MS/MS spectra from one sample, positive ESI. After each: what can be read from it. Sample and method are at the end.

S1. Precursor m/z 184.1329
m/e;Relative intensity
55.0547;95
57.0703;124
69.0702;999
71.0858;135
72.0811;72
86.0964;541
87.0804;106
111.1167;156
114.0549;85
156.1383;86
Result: The ion is C10H18NO2+. Retention 4.2 min.
Peak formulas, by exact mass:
  156.1383 C9H18NO+ (loss of CO)
  114.0549 C5H8NO2+ (loss of C5H10)
  111.1167 C8H15+ (loss of C2H3NO2)
  87.0804 C5H11O+ (loss of C5H7NO)
  86.0964 C5H12N+ (loss of C5H6O2)
  72.0811 C4H10N+
  71.0858 C5H11+
  69.0702 C5H9+
  57.0703 C4H9+
  55.0547 C4H7+

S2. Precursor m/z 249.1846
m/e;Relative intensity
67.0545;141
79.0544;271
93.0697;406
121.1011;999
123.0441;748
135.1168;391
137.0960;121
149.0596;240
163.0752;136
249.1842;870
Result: The ion is C16H25O2+. Retention 4.4 min.
Peak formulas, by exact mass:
  249.1842 precursor
  163.0752 C10H11O2+ (loss of C6H14)
  149.0596 C9H9O2+
  137.0960 C9H13O+
  135.1168 C10H15+
  123.0441 C7H7O2+
  121.1011 C9H13+
  93.0697 C7H9+
  79.0544 C6H7+
  67.0545 C5H7+

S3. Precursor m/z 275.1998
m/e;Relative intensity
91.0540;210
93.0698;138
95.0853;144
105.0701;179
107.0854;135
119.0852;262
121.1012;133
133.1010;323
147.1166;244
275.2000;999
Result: The ion is C18H27O2+. Retention 4.3 min.
Peak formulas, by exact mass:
  275.2000 precursor
  147.1166 C11H15+
  133.1010 C10H13+
  121.1012 C9H13+
  119.0852 C9H11+
  107.0854 C8H11+
  105.0701 C8H9+
  95.0853 C7H11+
  93.0698 C7H9+
  91.0540 C7H7+

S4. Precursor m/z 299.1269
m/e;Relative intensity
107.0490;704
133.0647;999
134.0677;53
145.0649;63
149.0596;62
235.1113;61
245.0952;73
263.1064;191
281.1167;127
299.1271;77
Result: C18H18O4, seen as [M+H]+. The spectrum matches Enterolactone, O=C1OCC(Cc2cccc(O)c2)C1Cc1cccc(O)c1 (MSI level 2). Retention 4.3 min.
Peak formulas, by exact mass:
  299.1271 precursor
  281.1167 C18H17O3+ (loss of H2O)
  263.1064 C18H15O2+ (loss of 2 H2O)
  245.0952 C18H13O+ (loss of 3 H2O)
  235.1113 C17H15O+ (loss of CH2O2 + H2O)
  149.0596 C9H9O2+
  145.0649 C10H9O+
  133.0647 C9H9O+
  107.0490 C7H7O+ (*Cc1cccc(O)c1)

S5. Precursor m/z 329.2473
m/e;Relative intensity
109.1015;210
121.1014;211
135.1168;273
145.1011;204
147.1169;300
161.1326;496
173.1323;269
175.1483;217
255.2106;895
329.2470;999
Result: The ion is C22H33O2+. Retention 4.6 min.
Peak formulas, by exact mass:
  329.2470 precursor
  255.2106 C19H27+ (loss of C3H6O2)
  175.1483 C13H19+
  173.1323 C13H17+
  161.1326 C12H17+
  147.1169 C11H15+
  145.1011 C11H13+
  135.1168 C10H15+
  121.1014 C9H13+
  109.1015 C8H13+

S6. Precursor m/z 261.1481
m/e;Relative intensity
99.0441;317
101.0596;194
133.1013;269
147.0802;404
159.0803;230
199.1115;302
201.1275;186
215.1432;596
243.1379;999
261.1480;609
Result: Likely formula C16H20O3 ([M+H]+, ion C16H21O3+). Retention 4.3 min.
Peak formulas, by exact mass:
  261.1480 precursor
  243.1379 C16H19O2+ (loss of H2O)
  215.1432 C15H19O+ (loss of CH2O2)
  201.1275 C14H17O+ (loss of C2H4O2)
  199.1115 C14H15O+ (loss of C2H6O2)
  159.0803 C11H11O+
  147.0802 C10H11O+
  133.1013 C10H13+
  101.0596 C5H9O2+
  99.0441 C5H7O2+
Candidates, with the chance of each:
  CC(O)C=CC1C=CC(=O)C1=CCCCCCC(=O)O as [M+H-H2O]+: 7%
  CC=CCC1C=CC(=O)C1=CCC1CCCC(=O)O1 as [M+H]+: 5%
  none of these: 88%

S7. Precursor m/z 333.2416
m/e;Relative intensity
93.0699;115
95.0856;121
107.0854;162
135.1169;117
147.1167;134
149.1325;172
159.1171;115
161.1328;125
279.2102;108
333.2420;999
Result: Likely formula C21H32O3 ([M+H]+, ion C21H33O3+). Retention 4.2 min.
Peak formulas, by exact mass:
  333.2420 precursor
  279.2102 C21H27+ (loss of 3 H2O)
  161.1328 C12H17+
  159.1171 C12H15+
  149.1325 C11H17+
  147.1167 C11H15+
  135.1169 C10H15+
  107.0854 C8H11+
  95.0856 C7H11+
  93.0699 C7H9+
Candidates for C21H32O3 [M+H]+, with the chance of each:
  CC12CCC3C(CCC4CC(O)CCC43C)C1CC=C2C(=O)CO (in silico): 10%
  Alfaxalone, CC(=O)C1CCC2C3CCC4CC(O)CCC4(C)C3C(=O)CC12C: 7%
  CC(=O)C1=CC(O)C2C3CCC4CC(O)CCC4(C)C3CCC12C: 6%
  CC(=O)C1CC2C3CCC4CC(O)CCC4(C)C3CCC2(C)C1=O: 4%
  CC(=O)C12OC1CC1C3CCC4CC(O)CCC4(C)C3CCC12C: 3%
  none of these: 70%

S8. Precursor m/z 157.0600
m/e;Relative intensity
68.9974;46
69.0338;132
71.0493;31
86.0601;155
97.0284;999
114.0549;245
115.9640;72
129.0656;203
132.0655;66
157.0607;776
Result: The ion is C6H9N2O3+. May be an in-source fragment. Retention 4.5 min.
Peak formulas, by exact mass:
  157.0607 precursor
  129.0656 C5H9N2O2+ (loss of CO)
  114.0549 C5H8NO2+ (loss of HNCO)
  97.0284 C5H5O2+ (loss of CH4N2O)
  86.0601 C4H8NO+ (loss of C2HNO2)
  69.0338 C4H5O+ (loss of C2H4N2O2)
  68.9974 C3HO2+ (loss of C3H8N2O)

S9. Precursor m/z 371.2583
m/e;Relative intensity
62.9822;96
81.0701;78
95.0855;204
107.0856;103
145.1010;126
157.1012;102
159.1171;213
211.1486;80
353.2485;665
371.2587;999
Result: The ion is C24H35O3+. Retention 4.2 min.
Peak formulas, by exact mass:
  371.2587 precursor
  353.2485 C24H33O2+ (loss of H2O)
  211.1486 C16H19+
  159.1171 C12H15+
  157.1012 C12H13+
  145.1010 C11H13+
  107.0856 C8H11+
  95.0855 C7H11+
  81.0701 C6H9+

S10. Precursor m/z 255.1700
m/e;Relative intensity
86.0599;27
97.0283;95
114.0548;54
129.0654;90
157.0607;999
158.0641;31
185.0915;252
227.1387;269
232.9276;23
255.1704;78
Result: Likely formula C13H22N2O3 ([M+H]+, ion C13H23N2O3+). Likely class: Diazines. Retention 4.4 min.
Peak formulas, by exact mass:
  255.1704 precursor
  227.1387 C11H19N2O3+ (loss of C2H4)
  185.0915 C8H13N2O3+ (loss of C5H10)
  157.0607 C6H9N2O3+ (loss of C7H14)
  129.0654 C5H9N2O2+
  114.0548 C5H8NO2+
  97.0283 C5H5O2+
Candidates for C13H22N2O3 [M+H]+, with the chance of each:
  1,5-diethyl-5-pentan-2-yl-1,3-diazinane-2,4,6-trione, CCCC(C)C1(CC)C(=O)NC(=O)N(CC)C1=O: 13%
  5,5-diethyl-1-pentan-3-yl-1,3-diazinane-2,4,6-trione, CCC(CC)N1C(=O)NC(=O)C(CC)(CC)C1=O: 4%
  none of these: 83%

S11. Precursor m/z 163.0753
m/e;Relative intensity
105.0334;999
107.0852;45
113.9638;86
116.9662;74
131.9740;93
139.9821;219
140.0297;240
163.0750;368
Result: The ion is C10H11O2+. Retention 4.3 min.
Peak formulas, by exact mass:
  163.0750 precursor
  107.0852 C8H11+ (loss of C2O2)
  105.0334 C7H5O+ (loss of C3H6O)
Candidates, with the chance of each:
  3-hydroxypropyl benzoate, O=C(OCCCO)c1ccccc1 as [M+H-H2O]+: 4%
  Benzoylacetone, CC(=O)CC(=O)c1ccccc1 as [M+H]+: 4%
  Allyl benzoate, C=CCOC(=O)c1ccccc1 as [M+H]+: 4%
  none of these: 88%

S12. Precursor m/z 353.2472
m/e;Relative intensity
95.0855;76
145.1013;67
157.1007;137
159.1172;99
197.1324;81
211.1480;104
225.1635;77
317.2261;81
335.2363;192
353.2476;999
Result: The ion is C24H33O2+. May be an in-source fragment. May be an in-source fragment of S9. Retention 4.3 min.
Peak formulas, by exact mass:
  353.2476 precursor
  335.2363 C24H31O+ (loss of H2O)
  317.2261 C24H29+ (loss of 2 H2O)
  225.1635 C17H21+
  211.1480 C16H19+
  197.1324 C15H17+
  159.1172 C12H15+
  157.1007 C12H13+
  145.1013 C11H13+
  95.0855 C7H11+

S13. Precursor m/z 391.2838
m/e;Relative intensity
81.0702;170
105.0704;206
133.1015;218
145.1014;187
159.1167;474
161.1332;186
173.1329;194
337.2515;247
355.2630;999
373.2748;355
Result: The ion is C24H39O4+. Retention 4.7 min.
Peak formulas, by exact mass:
  373.2748 C24H37O3+ (loss of H2O)
  355.2630 C24H35O2+ (loss of 2 H2O)
  337.2515 C24H33O+ (loss of 3 H2O)
  173.1329 C13H17+
  161.1332 C12H17+
  159.1167 C12H15+
  145.1014 C11H13+
  133.1015 C10H13+
  105.0704 C8H9+
  81.0702 C6H9+

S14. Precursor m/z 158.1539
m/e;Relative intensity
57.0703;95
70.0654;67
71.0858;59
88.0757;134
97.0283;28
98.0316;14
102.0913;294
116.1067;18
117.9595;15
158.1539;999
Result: Likely formula C9H19NO ([M+H]+, ion C9H20NO+). Retention 4.6 min.
Peak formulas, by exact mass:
  158.1539 precursor
  116.1067 C6H14NO+ (loss of C3H6)
  102.0913 C5H12NO+ (loss of C4H8)
  88.0757 C4H10NO+ (loss of C5H10)
  71.0858 C5H11+ (loss of C4H9NO)
  70.0654 C4H8N+ (loss of C5H12O)
  57.0703 C4H9+

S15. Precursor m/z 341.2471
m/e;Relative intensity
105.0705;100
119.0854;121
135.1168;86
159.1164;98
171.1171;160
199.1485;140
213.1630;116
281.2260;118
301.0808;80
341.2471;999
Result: The ion is C23H33O2+. Retention 4.5 min.
Peak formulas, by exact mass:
  341.2471 precursor
  281.2260 C21H29+ (loss of C2H4O2)
  213.1630 C16H21+
  199.1485 C15H19+
  171.1171 C13H15+
  159.1164 C12H15+
  135.1168 C10H15+
  119.0854 C9H11+
  105.0705 C8H9+
Candidates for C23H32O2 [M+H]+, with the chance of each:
  CC=C1CCC2C(=C1C)CC1C2CC=C2CC(OC(C)=O)CCC21C: 29%
  CC(=O)OC1CCC2(C)C(=CCC3C4=CC(C)=C(C)C4(C)CCC32)C1: 9%
  C=C1CC2(C)CCC3C(CC=C4CC(OC(C)=O)CCC43C)C2C1=C: 6%
  none of these: 56%

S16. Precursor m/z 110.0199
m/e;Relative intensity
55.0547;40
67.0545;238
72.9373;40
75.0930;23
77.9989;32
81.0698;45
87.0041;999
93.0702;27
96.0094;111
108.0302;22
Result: Not annotated. Retention 4.6 min.

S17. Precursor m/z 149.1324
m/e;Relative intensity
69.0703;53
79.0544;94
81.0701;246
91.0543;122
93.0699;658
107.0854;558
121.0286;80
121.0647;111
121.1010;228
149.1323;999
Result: The ion is C11H17+. Retention 4.4 min.
Peak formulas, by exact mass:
  149.1323 precursor
  121.1010 C9H13+ (loss of C2H4)
  107.0854 C8H11+ (loss of C3H6)
  93.0699 C7H9+ (loss of C4H8)
  91.0543 C7H7+ (loss of C4H10)
  81.0701 C6H9+ (loss of C5H8)
  79.0544 C6H7+ (loss of C5H10)
  69.0703 C5H9+ (loss of C6H8)

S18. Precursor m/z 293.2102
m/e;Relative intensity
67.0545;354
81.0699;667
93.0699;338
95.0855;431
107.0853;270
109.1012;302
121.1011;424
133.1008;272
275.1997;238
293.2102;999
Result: The ion is C18H29O3+. Retention 4.3 min.
Peak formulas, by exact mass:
  293.2102 precursor
  275.1997 C18H27O2+ (loss of H2O)
  133.1008 C10H13+
  121.1011 C9H13+
  109.1012 C8H13+
  107.0853 C8H11+
  95.0855 C7H11+
  93.0699 C7H9+
  81.0699 C6H9+
  67.0545 C5H7+

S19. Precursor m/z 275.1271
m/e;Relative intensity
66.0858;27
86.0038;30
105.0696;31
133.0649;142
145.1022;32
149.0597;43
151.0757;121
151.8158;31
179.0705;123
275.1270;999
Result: The ion is C16H19O4+. Retention 4.4 min.
Peak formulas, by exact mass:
  275.1270 precursor
  179.0705 C10H11O3+ (loss of C6H8O)
  151.0757 C9H11O2+
  149.0597 C9H9O2+
  133.0649 C9H9O+
  105.0696 C8H9+

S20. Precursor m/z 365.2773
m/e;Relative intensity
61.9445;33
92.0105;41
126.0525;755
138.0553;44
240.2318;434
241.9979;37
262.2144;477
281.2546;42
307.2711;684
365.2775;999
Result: Lauramidopropyl betaine, CCCCCCCCCCCC(=O)NCCC[N+](C)(C)CC(=O)[O-] or a close isomer (C19H38N2O3, [M+Na]+). Retention 4.9 min.
Peak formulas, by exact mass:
  365.2775 precursor
  307.2711 C17H36N2NaO+ (loss of C2H2O2)
  262.2144 C15H29NNaO+
  240.2318 C15H30NO+
  138.0553 C7H8NO2+
  126.0525 C4H9NNaO2+
  92.0105 C3H3NNaO+
Candidates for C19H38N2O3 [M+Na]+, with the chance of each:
  Lauramidopropyl betaine, CCCCCCCCCCCC(=O)NCCC[N+](C)(C)CC(=O)[O-]: 94%
  none of these: 6%

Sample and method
Organism: Rattus norvegicus
Mass spectrometer: Q Exactive
Setting: site NY
Extract: 50% MeOH
Material: cecum
Method: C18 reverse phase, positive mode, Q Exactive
Dataset: CMI - SEED - Cecum Metabolomics
